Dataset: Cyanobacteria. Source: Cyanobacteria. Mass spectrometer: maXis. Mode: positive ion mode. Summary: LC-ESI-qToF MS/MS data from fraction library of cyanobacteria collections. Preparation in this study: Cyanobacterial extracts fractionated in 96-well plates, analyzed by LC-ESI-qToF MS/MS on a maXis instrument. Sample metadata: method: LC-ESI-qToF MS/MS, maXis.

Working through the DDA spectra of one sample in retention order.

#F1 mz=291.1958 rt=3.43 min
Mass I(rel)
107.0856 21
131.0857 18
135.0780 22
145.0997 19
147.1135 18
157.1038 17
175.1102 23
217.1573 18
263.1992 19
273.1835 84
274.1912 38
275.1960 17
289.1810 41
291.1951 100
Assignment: Composition C18H27O3+; not identified further. (p = 0.99).
Annotated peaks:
  107.0856 C8H11+
  131.0857 C10H11+
  145.0997 C11H13+
  175.1102 C12H15O+
  217.1573 C15H21O+
  263.1992 C17H27O2+
  273.1835 C18H25O2+
  291.1951 precursor
Structure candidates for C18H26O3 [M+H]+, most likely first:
  0.18 Ecklonialactone A, CCC1OC(=O)CCCCC=CCC=CC2C1CC1OC12
  0.06 CCC1OC2C3CC1C2C=CCC=CCCCCC(=O)O3
  0.05 cymatherelactone, CCC1OC(=O)CCCCC=CC2C(CC3OC32)C2CC12
  0.71 other

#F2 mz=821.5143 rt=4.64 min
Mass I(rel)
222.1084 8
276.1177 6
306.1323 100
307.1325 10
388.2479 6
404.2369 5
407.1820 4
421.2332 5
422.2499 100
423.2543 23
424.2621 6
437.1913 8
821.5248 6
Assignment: Composition C42H74N2NaO12+; not identified further. (p = 0.96).
Annotated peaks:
  222.1084 C10H17NNaO3+

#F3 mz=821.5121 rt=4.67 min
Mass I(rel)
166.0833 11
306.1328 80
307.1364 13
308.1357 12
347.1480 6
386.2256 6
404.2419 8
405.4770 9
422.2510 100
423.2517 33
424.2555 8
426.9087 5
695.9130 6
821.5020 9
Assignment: Composition C42H74N2NaO12+; not identified further. (p = 0.96).
Annotated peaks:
  166.0833 C7H13NNaO2+

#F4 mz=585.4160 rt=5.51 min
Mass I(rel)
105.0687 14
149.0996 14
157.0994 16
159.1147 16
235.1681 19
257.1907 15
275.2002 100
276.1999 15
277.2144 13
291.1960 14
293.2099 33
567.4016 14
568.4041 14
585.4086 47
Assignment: Composition C36H57O6+; not identified further. (p = 0.95).
Annotated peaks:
  105.0687 C8H9+
  157.0994 C12H13+
  235.1681 C15H23O2+
  257.1907 C18H25O+
  275.2002 C18H27O2+
  277.2144 C18H29O2+
  291.1960 C18H27O3+
  293.2099 C18H29O3+
  567.4016 C36H55O5+
  585.4086 precursor

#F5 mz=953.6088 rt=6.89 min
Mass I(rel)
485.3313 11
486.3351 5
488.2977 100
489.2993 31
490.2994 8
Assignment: Composition C52H86N2NaO12+; not identified further. (p = 1.00)

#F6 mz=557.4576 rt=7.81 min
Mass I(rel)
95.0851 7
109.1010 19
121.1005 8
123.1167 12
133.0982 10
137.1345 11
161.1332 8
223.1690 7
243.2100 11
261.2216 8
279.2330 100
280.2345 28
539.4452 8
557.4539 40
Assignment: Composition C36H61O4+; not identified further. (p = 1.00).
Annotated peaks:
  95.0851 C7H11+
  109.1010 C8H13+
  121.1005 C9H13+
  123.1167 C9H15+
  161.1332 C12H17+
  223.1690 C14H23O2+
  243.2100 C18H27+
  261.2216 C18H29O+
  279.2330 C18H31O2+
  539.4452 C36H59O3+
  557.4539 precursor

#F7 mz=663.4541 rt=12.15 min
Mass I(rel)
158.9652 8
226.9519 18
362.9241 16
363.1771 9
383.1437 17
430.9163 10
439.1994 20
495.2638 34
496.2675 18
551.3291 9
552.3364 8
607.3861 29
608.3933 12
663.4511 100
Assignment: Composition C42H64O4P+; not identified further. (p = 0.99).
Annotated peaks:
  363.1771 C27H23O+
  383.1437 C22H24O4P+
  439.1994 C26H32O4P+
  495.2638 C30H40O4P+
  551.3291 C34H48O4P+
  607.3861 C38H56O4P+
  663.4511 precursor
Structure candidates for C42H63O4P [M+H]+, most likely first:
  0.21 Tris(2,4-di-tert-butylphenyl)phosphate, CC(C)(C)c1ccc(OP(=O)(Oc2ccc(C(C)(C)C)cc2C(C)(C)C)Oc2ccc(C(C)(C)C)cc2C(C)(C)C)c(C(C)(C)C)c1
  0.03 CC(C)(C)c1cc(OP(=O)(Oc2ccc(C(C)(C)C)cc2C(C)(C)C)Oc2ccc(C(C)(C)C)cc2C(C)(C)C)cc(C(C)(C)C)c1
  0.76 other
